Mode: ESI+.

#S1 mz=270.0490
100.0758 3
118.0413 8
119.0492 6 C8H7O+ loss of C4H10BrN
191.1305 16 C12H17NO+•
196.9597 96 C8H6BrO+ loss of C4H11N
270.0490 100 C12H17BrNO+ precursor
Result: Likely formula C12H16BrNO ([M+H]+, ion C12H17BrNO+). Confidence 1.00. RT 511 s.
Candidates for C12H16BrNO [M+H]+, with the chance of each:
  4-(bromomethyl)-N,N-diethylbenzamide, CCN(CC)C(=O)c1ccc(CBr)cc1, p=0.45
  something else, p=0.55

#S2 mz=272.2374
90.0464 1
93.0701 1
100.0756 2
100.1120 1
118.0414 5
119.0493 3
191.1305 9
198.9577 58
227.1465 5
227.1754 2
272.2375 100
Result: No confident match or formula. RT 512 s.

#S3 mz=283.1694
95.0494 5 C6H7O+ loss of C13H16O
95.0858 5 C7H11+ loss of C12H12O2
105.0703 4 C8H9+ loss of C11H14O2
107.0856 5 C8H11+ loss of C11H12O2
109.1013 19 C8H13+ loss of C11H10O2
121.1015 5 C9H13+ loss of C10H10O2
123.1168 7 C9H15+ loss of C10H8O2
131.0856 8 C10H11+ loss of C9H12O2
133.1013 8 C10H13+ loss of C9H10O2
147.1171 6 C11H15+ loss of C8H8O2
151.1118 9 C10H15O+ loss of C9H8O
155.0857 58 C12H11+ loss of C7H12O2
157.1014 4 C12H13+ loss of C7H10O2
173.1327 17 C13H17+ loss of C6H6O2
175.1121 12 C12H15O+ loss of C7H8O
191.1432 18 C13H19O+ loss of C6H4O
192.0934 9
207.1172 20 C16H15+ loss of C3H8O2
215.1441 5 C15H19O+ loss of C4H4O
219.1760 4
225.1277 100 C16H17O+ loss of C3H6O
233.1540 20 C15H21O2+ loss of C4H2
240.2326 8
247.1693 6
251.1644 9
254.2481 12
265.1588 36 C19H21O+ loss of H2O
283.1709 65 C19H23O2+ precursor
Result: Ion formula C19H23O2+; adduct and structure open. Confidence 0.98. RT 524 s.

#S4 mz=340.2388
95.0857 2
106.0653 5 C7H8N+
113.0961 2
121.1012 1
132.0809 32 C9H10N+
146.0966 5 C10H12N+ loss of C11H18N2O
209.1174 4
225.1389 42 C15H17N2+ loss of C6H13NO
231.1383 1
239.1545 6 C16H19N2+ loss of C5H11NO
281.2015 100 C19H25N2+ loss of C2H5NO
287.1992 2
295.2172 13 C20H27N2+ loss of CH3NO
305.1371 2
308.1922 2
310.2405 9
322.2529 5
323.1494 2
Result: Best ion formula, uncertain: C21H30N3O+. Confidence 0.67. RT 537 s.

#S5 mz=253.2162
81.0702 12 C6H9+ loss of C10H20O2
83.0857 13 C6H11+ loss of C10H18O2
87.0442 12 C4H7O2+ loss of C12H22
93.0700 11 C7H9+ loss of C9H20O2
95.0856 20 C7H11+ loss of C9H18O2
107.0856 22 C8H11+ loss of C8H18O2
109.1013 13 C8H13+ loss of C8H16O2
113.0597 15 C6H9O2+ loss of C10H20
119.0856 8 C9H11+ loss of C7H18O2
121.1013 20 C9H13+ loss of C7H16O2
125.0962 15 C8H13O+ loss of C8H16O
127.0754 22 C7H11O2+ loss of C9H18
133.1014 7 C10H13+ loss of C6H16O2
135.1169 48 C10H15+ loss of C6H14O2
137.1327 6 C10H17+ loss of C6H12O2
141.0911 100 C8H13O2+ loss of C8H16
149.1327 8 C11H17+ loss of C5H12O2
153.1275 21 C10H17O+ loss of C6H12O
161.0601 14
167.1433 7 C11H19O+ loss of C5H10O
169.1224 11 C10H17O2+ loss of C6H12
175.0755 18
191.1795 16 C14H23+ loss of C2H6O2
197.1537 37 C12H21O2+ loss of C4H8
203.1797 20 C15H23+ loss of CH6O2
209.1903 33 C14H25O+ loss of C2H4O
235.1121 37
253.2164 63 C16H29O2+ precursor
Result: Ion formula C16H29O2+; adduct and structure open. Confidence 0.98. RT 589 s.

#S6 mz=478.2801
89.0597 2
93.0700 1
101.0598 5 C5H9O2+
107.0492 4 C7H7O+
113.0598 26 C6H9O2+
121.0649 2
135.0805 64 C9H11O+
145.0861 5 C7H13O3+
161.0961 4
179.1068 39 C11H15O2+
223.1331 100 C13H19O3+
229.1225 2
247.1331 5 C15H19O3+
251.1277 1
279.1593 20 C16H23O4+ loss of C10H17NO3
295.1545 1
429.2293 2
Result: Likely formula C26H36O7 ([M+NH4]+, ion C26H40NO7+). Confidence 0.98. RT 601 s.

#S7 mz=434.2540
101.0598 1
107.0491 3
113.0598 13 C6H9O2+
135.0805 26 C9H11O+
145.0859 1
179.1067 100 C11H15O2+
251.1281 5 C14H19O4+ loss of C10H17NO2
279.1592 3
Result: Ion formula C24H36NO6+; adduct and structure open. Likely class: Benzene and substituted derivatives. Confidence 1.00. RT 603 s.

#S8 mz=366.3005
81.0691 4 C6H9+
93.0689 6
95.0845 6
105.0699 4
107.0856 11 C8H11+
109.1012 19 C8H13+
119.0856 4 C9H11+
121.1012 7 C9H13+
123.1168 17 C9H15+
133.1012 5 C10H13+
135.1169 6 C10H15+
147.1170 4
149.1327 48 C11H17+
159.1171 4 C12H15+
161.1327 9 C12H17+
181.1225 4
203.1431 6
221.1538 21 C14H21O2+ loss of C8H19NO
238.1806 4 C14H24NO2+ loss of C8H16O
253.1798 24 C15H25O3+ loss of C7H15N
257.2266 7 C19H29+ loss of C3H11NO3
275.2376 4 C19H31O+ loss of C3H9NO2
285.2215 15 C20H29O+ loss of C2H11NO2
293.1947 4
303.2321 100 C20H31O2+ loss of C2H9NO
321.2427 31 C20H33O3+ loss of C2H7N
325.1586 4
349.2753 4
Result: Ion formula C22H40NO3+; adduct and structure open. Confidence 1.00. RT 620 s.

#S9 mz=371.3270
81.0701 3
95.0855 2
107.0856 2
109.1013 10 C8H13+
119.0856 2
135.1165 1
137.0961 1
155.1068 15 C9H15O2+
172.1334 100 C9H18NO2+ loss of C12H25NO
173.1174 23 C9H17O3+ loss of C12H26N2
174.1492 2
198.1488 2
326.1666 1
Result: Best ion formula, uncertain: C21H43N2O3+. This ion alone may not settle the call. Confidence 0.78. RT 621 s.

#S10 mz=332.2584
79.0545 1
81.0701 33 C6H9+
91.0543 1
93.0699 2
94.0652 2
95.0856 14 C7H11+
97.1013 1
105.0698 2
107.0855 2
109.1012 4
119.0855 1
121.1011 2
122.0601 32 C7H8NO+
123.1167 2
133.1012 1
135.1170 3
137.1325 41 C10H17+ loss of C11H17NO2
149.1326 1
178.1227 40 C11H16NO+ loss of C10H18O
183.1380 9 C11H19O2+ loss of C10H15N
255.1736 2
276.1960 100 C17H26NO2+ loss of C4H8
279.2326 4
291.1779 2
296.2581 1
314.2549 2
315.1964 1
332.2584 79 C21H34NO2+ precursor
Result: Likely formula C21H33NO2 ([M+H]+, ion C21H34NO2+). Confidence 0.95. RT 635 s.

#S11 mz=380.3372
83.0857 3
84.0809 2
85.1013 49 C6H13+
87.0442 2
89.0598 100
93.0700 4 C7H9+
95.0857 2
97.1012 5 C7H13+
99.1169 4
107.0703 7 C4H11O3+
111.1169 4 C8H15+
113.1326 2
128.0707 10
130.1229 4
133.0860 58
151.0967 9 C6H15O4+
151.1114 1
154.0863 2
156.1021 59 C8H14NO2+
177.1123 14
195.1228 97 C8H19O5+ loss of C12H27N
212.1647 6
229.2168 2
267.1958 2
280.2279 2
307.2099 5
363.3108 72 C20H43O5+ loss of NH3
380.3323 13
Result: Ion formula C20H46NO5+; adduct and structure open. Confidence 1.00. RT 642 s.

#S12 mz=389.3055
81.0701 14 C6H9+
95.0856 6 C7H11+
137.1326 21 C10H17+
179.1068 7 C11H15O2+
235.1696 100 C15H23O2+ loss of C10H18O
283.2632 5 C18H35O2+ loss of C7H6O
Result: Ion formula C25H41O3+; adduct and structure open. Confidence 0.99. RT 692 s.

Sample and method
Source given for the study: environmental samples
Acquired on: Q Exactive
Study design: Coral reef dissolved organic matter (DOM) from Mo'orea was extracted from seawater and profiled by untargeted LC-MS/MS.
Setting: coral reef, Mo'orea
Method: Q Exactive LC-MS/MS, PPL extract
Material: seawater DOM (PPL extract)
Project: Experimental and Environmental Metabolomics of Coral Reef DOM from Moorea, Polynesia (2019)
